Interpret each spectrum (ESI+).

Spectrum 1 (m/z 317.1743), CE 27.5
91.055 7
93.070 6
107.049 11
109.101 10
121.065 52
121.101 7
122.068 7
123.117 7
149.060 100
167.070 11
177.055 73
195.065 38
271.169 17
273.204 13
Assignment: The ion is C19H25O4+. Confidence 1.00.
Fragment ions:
  m/z 195.065 C10H11O4+
  m/z 177.055 C10H9O3+
  m/z 167.070 C9H11O3+
  m/z 149.060 C9H9O2+
  m/z 123.117 C9H15+
  m/z 121.101 C9H13+
  m/z 121.065 C8H9O+
  m/z 109.101 C8H13+
  m/z 107.049 C7H7O+
  m/z 93.070 C7H9+
  m/z 91.055 C7H7+

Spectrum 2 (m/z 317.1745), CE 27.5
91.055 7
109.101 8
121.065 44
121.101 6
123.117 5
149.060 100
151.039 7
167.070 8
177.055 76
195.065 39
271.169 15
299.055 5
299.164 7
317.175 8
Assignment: The ion is C19H25O4+. Confidence 1.00.
Fragment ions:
  m/z 317.175 C19H25O4+ precursor
  m/z 299.164 C19H23O3+ (loss of H2O)
  m/z 271.169 C18H23O2+ (loss of CH2O2)
  m/z 195.065 C10H11O4+
  m/z 177.055 C10H9O3+
  m/z 167.070 C9H11O3+
  m/z 151.039 C8H7O3+
  m/z 149.060 C9H9O2+
  m/z 123.117 C9H15+
  m/z 121.101 C9H13+
  m/z 121.065 C8H9O+
  m/z 109.101 C8H13+
  m/z 91.055 C7H7+

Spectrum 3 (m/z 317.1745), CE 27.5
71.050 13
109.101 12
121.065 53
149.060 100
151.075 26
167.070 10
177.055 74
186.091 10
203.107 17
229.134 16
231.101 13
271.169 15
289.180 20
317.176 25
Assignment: The ion is C19H25O4+. Confidence 1.00.
Fragment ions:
  m/z 317.176 C19H25O4+ precursor
  m/z 271.169 C18H23O2+ (loss of CH2O2)
  m/z 203.107 C13H15O2+
  m/z 177.055 C10H9O3+
  m/z 167.070 C9H11O3+
  m/z 151.075 C9H11O2+
  m/z 149.060 C9H9O2+
  m/z 121.065 C8H9O+
  m/z 109.101 C8H13+
  m/z 71.050 C4H7O+

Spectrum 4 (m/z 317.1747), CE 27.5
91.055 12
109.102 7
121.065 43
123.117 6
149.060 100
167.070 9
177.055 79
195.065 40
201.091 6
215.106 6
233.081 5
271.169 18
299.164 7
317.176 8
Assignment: The ion is C19H25O4+. Confidence 1.00.
Fragment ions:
  m/z 317.176 C19H25O4+ precursor
  m/z 299.164 C19H23O3+ (loss of H2O)
  m/z 271.169 C18H23O2+ (loss of CH2O2)
  m/z 233.081 C13H13O4+ (loss of C6H12)
  m/z 215.106 C14H15O2+
  m/z 201.091 C13H13O2+
  m/z 195.065 C10H11O4+
  m/z 177.055 C10H9O3+
  m/z 167.070 C9H11O3+
  m/z 149.060 C9H9O2+
  m/z 123.117 C9H15+
  m/z 121.065 C8H9O+
  m/z 109.102 C8H13+
  m/z 91.055 C7H7+

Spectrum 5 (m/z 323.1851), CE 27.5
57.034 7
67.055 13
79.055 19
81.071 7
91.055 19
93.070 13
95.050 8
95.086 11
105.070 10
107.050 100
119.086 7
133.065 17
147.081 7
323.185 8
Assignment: The ion is C18H27O5+. Confidence 0.99.
Fragment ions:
  m/z 323.185 C18H27O5+ precursor
  m/z 147.081 C10H11O+
  m/z 133.065 C9H9O+
  m/z 119.086 C9H11+
  m/z 107.050 C7H7O+
  m/z 105.070 C8H9+
  m/z 95.086 C7H11+
  m/z 95.050 C6H7O+
  m/z 93.070 C7H9+
  m/z 91.055 C7H7+
  m/z 81.071 C6H9+
  m/z 79.055 C6H7+
  m/z 67.055 C5H7+
  m/z 57.034 C3H5O+

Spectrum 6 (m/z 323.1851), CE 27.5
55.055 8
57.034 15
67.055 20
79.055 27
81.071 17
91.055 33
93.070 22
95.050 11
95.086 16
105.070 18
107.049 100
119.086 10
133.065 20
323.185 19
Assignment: The ion is C18H27O5+. Confidence 0.99.
Fragment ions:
  m/z 323.185 C18H27O5+ precursor
  m/z 133.065 C9H9O+
  m/z 119.086 C9H11+
  m/z 107.049 C7H7O+
  m/z 105.070 C8H9+
  m/z 95.086 C7H11+
  m/z 95.050 C6H7O+
  m/z 93.070 C7H9+
  m/z 91.055 C7H7+
  m/z 81.071 C6H9+
  m/z 79.055 C6H7+
  m/z 67.055 C5H7+
  m/z 57.034 C3H5O+
  m/z 55.055 C4H7+

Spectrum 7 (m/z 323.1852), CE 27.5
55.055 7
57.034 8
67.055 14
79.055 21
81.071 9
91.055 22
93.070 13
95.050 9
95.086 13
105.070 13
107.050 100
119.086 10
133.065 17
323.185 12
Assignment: The ion is C18H27O5+. Confidence 0.99.
Fragment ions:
  m/z 323.185 C18H27O5+ precursor
  m/z 133.065 C9H9O+
  m/z 119.086 C9H11+
  m/z 107.050 C7H7O+
  m/z 105.070 C8H9+
  m/z 95.086 C7H11+
  m/z 95.050 C6H7O+
  m/z 93.070 C7H9+
  m/z 91.055 C7H7+
  m/z 81.071 C6H9+
  m/z 79.055 C6H7+
  m/z 67.055 C5H7+
  m/z 57.034 C3H5O+
  m/z 55.055 C4H7+

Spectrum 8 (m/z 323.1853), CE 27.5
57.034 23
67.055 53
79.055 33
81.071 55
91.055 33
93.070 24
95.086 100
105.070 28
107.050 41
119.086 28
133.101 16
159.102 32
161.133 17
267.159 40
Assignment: The ion is C18H27O5+. Confidence 0.99.
Fragment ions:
  m/z 267.159 C15H23O4+ (loss of C3H4O)
  m/z 161.133 C12H17+
  m/z 159.102 C8H15O3+
  m/z 133.101 C10H13+
  m/z 119.086 C9H11+
  m/z 107.050 C7H7O+
  m/z 105.070 C8H9+
  m/z 95.086 C7H11+
  m/z 93.070 C7H9+
  m/z 91.055 C7H7+
  m/z 81.071 C6H9+
  m/z 79.055 C6H7+
  m/z 67.055 C5H7+
  m/z 57.034 C3H5O+

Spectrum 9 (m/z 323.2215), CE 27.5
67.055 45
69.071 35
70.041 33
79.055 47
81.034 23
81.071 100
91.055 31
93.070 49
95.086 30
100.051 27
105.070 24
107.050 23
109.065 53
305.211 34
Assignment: The ion is C19H31O4+. Confidence 1.00.
Fragment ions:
  m/z 109.065 C7H9O+
  m/z 107.050 C7H7O+
  m/z 105.070 C8H9+
  m/z 95.086 C7H11+
  m/z 93.070 C7H9+
  m/z 91.055 C7H7+
  m/z 81.071 C6H9+
  m/z 81.034 C5H5O+
  m/z 79.055 C6H7+
  m/z 69.071 C5H9+
  m/z 67.055 C5H7+

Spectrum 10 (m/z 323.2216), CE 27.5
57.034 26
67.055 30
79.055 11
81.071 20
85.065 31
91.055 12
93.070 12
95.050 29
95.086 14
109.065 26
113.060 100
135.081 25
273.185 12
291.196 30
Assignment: The ion is C19H31O4+. Confidence 0.98.
Fragment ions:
  m/z 291.196 C18H27O3+ (loss of CH4O)
  m/z 273.185 C18H25O2+ (loss of CH6O2)
  m/z 135.081 C9H11O+
  m/z 113.060 C6H9O2+
  m/z 109.065 C7H9O+
  m/z 95.086 C7H11+
  m/z 95.050 C6H7O+
  m/z 93.070 C7H9+
  m/z 91.055 C7H7+
  m/z 85.065 C5H9O+
  m/z 81.071 C6H9+
  m/z 79.055 C6H7+
  m/z 67.055 C5H7+
  m/z 57.034 C3H5O+

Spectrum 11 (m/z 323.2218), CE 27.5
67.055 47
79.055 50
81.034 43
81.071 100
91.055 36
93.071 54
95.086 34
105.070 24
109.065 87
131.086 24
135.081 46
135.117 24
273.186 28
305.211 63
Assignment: The ion is C19H31O4+. Confidence 1.00.
Fragment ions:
  m/z 305.211 C19H29O3+ (loss of H2O)
  m/z 273.186 C18H25O2+ (loss of CH6O2)
  m/z 135.117 C10H15+
  m/z 135.081 C9H11O+
  m/z 131.086 C10H11+
  m/z 109.065 C7H9O+
  m/z 105.070 C8H9+
  m/z 95.086 C7H11+
  m/z 93.071 C7H9+
  m/z 91.055 C7H7+
  m/z 81.071 C6H9+
  m/z 81.034 C5H5O+
  m/z 79.055 C6H7+
  m/z 67.055 C5H7+

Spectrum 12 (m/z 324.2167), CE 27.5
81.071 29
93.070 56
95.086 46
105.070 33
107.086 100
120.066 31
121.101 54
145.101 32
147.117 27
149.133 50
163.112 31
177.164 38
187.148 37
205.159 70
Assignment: The ion is C18H30NO4+. Confidence 1.00.
Fragment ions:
  m/z 205.159 C14H21O+
  m/z 187.148 C14H19+
  m/z 177.164 C13H21+
  m/z 163.112 C11H15O+
  m/z 149.133 C11H17+
  m/z 147.117 C11H15+
  m/z 145.101 C11H13+
  m/z 121.101 C9H13+
  m/z 120.066 C4H10NO3+
  m/z 107.086 C8H11+
  m/z 105.070 C8H9+
  m/z 95.086 C7H11+
  m/z 93.070 C7H9+
  m/z 81.071 C6H9+

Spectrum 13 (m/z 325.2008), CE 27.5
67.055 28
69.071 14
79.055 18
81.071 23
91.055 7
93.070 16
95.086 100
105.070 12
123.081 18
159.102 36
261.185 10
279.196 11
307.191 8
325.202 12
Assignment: The ion is C18H29O5+. Confidence 1.00.
Fragment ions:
  m/z 325.202 C18H29O5+ precursor
  m/z 307.191 C18H27O4+ (loss of H2O)
  m/z 279.196 C17H27O3+ (loss of CH2O2)
  m/z 261.185 C17H25O2+ (loss of CH2O2 + H2O)
  m/z 159.102 C8H15O3+
  m/z 123.081 C8H11O+
  m/z 105.070 C8H9+
  m/z 95.086 C7H11+
  m/z 93.070 C7H9+
  m/z 91.055 C7H7+
  m/z 81.071 C6H9+
  m/z 79.055 C6H7+
  m/z 69.071 C5H9+
  m/z 67.055 C5H7+

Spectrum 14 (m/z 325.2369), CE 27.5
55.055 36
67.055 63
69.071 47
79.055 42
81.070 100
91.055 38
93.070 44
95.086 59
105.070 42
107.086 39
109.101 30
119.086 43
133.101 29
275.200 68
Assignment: The ion is C19H33O4+. Confidence 1.00.
Fragment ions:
  m/z 133.101 C10H13+
  m/z 119.086 C9H11+
  m/z 109.101 C8H13+
  m/z 107.086 C8H11+
  m/z 105.070 C8H9+
  m/z 95.086 C7H11+
  m/z 93.070 C7H9+
  m/z 91.055 C7H7+
  m/z 81.070 C6H9+
  m/z 79.055 C6H7+
  m/z 69.071 C5H9+
  m/z 67.055 C5H7+
  m/z 55.055 C4H7+

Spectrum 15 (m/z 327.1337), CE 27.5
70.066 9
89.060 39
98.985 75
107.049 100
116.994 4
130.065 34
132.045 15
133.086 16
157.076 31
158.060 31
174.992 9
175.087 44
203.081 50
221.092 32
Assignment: Ion C18H19N2O4+, likely [M+H]+ of C18H18N2O4; structure open. Confidence 0.94.
Fragment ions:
  m/z 221.092 C11H13N2O3+
  m/z 203.081 C11H11N2O2+
  m/z 175.087 C10H11N2O+
  m/z 158.060 C10H8NO+
  m/z 157.076 C10H9N2+
  m/z 132.045 C8H6NO+
  m/z 130.065 C9H8N+
  m/z 116.994 C2HN2O4+
  m/z 107.049 C7H7O+
  m/z 70.066 C4H8N+

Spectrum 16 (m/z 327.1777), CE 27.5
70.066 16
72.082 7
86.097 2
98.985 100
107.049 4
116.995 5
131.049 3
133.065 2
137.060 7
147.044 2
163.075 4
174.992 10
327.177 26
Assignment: Unassigned.

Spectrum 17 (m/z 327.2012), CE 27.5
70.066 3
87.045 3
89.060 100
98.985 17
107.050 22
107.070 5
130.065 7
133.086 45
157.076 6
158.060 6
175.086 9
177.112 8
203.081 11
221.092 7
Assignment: [M+H]+ of C14H30O8: heptaethylene glycol, OCCOCCOCCOCCOCCOCCOCCO. Likely class: Organooxygen compounds. Confidence 0.92.
Fragment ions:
  m/z 177.112 C8H17O4+ from *CCOCCOCCOCCO
  m/z 133.086 C6H13O3+ from *CCOCCOCCO
  m/z 107.070 C4H11O3+ from *OCCOCCO
  m/z 107.050 C7H7O+
  m/z 89.060 C4H9O2+ from *CCOCCO
Ranked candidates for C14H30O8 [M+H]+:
  92% heptaethylene glycol, OCCOCCOCCOCCOCCOCCOCCO
  8% something else

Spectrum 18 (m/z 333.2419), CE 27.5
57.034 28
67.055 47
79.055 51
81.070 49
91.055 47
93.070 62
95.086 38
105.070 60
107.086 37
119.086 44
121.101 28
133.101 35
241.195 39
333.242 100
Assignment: The ion is C21H33O3+. Confidence 1.00.
Fragment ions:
  m/z 333.242 C21H33O3+ precursor
  m/z 241.195 C18H25+ (loss of C3H8O3)
  m/z 133.101 C10H13+
  m/z 121.101 C9H13+
  m/z 119.086 C9H11+
  m/z 107.086 C8H11+
  m/z 105.070 C8H9+
  m/z 95.086 C7H11+
  m/z 93.070 C7H9+
  m/z 91.055 C7H7+
  m/z 81.070 C6H9+
  m/z 79.055 C6H7+
  m/z 67.055 C5H7+
  m/z 57.034 C3H5O+

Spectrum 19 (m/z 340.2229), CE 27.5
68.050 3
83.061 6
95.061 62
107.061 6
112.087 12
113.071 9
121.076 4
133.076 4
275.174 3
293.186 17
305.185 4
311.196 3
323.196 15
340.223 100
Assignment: The ion is C17H30N3O4+. Confidence 0.95.
Fragment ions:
  m/z 340.223 C17H30N3O4+ precursor
  m/z 133.076 C8H9N2+
  m/z 121.076 C7H9N2+
  m/z 113.071 C5H9N2O+
  m/z 112.087 C5H10N3+
  m/z 107.061 C6H7N2+
  m/z 95.061 C5H7N2+
  m/z 83.061 C4H7N2+
  m/z 68.050 C4H6N+

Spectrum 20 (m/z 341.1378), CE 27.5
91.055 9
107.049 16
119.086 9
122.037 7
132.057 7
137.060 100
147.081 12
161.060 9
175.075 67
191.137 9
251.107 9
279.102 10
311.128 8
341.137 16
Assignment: The ion is C20H21O5+. Confidence 1.00.
Fragment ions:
  m/z 341.137 C20H21O5+ precursor
  m/z 311.128 C19H19O4+ (loss of CH2O)
  m/z 279.102 C18H15O3+ (loss of C2H6O2)
  m/z 251.107 C17H15O2+ (loss of C3H6O3)
  m/z 175.075 C11H11O2+
  m/z 161.060 C10H9O2+
  m/z 147.081 C10H11O+
  m/z 137.060 C8H9O2+
  m/z 119.086 C9H11+
  m/z 107.049 C7H7O+
  m/z 91.055 C7H7+

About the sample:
Organism listed for the study: Cucurbita moschata
MS platform: Q Exactive
Study: Reference metabolome of Cucurbita moschata, several tissues, redundant spectra removed
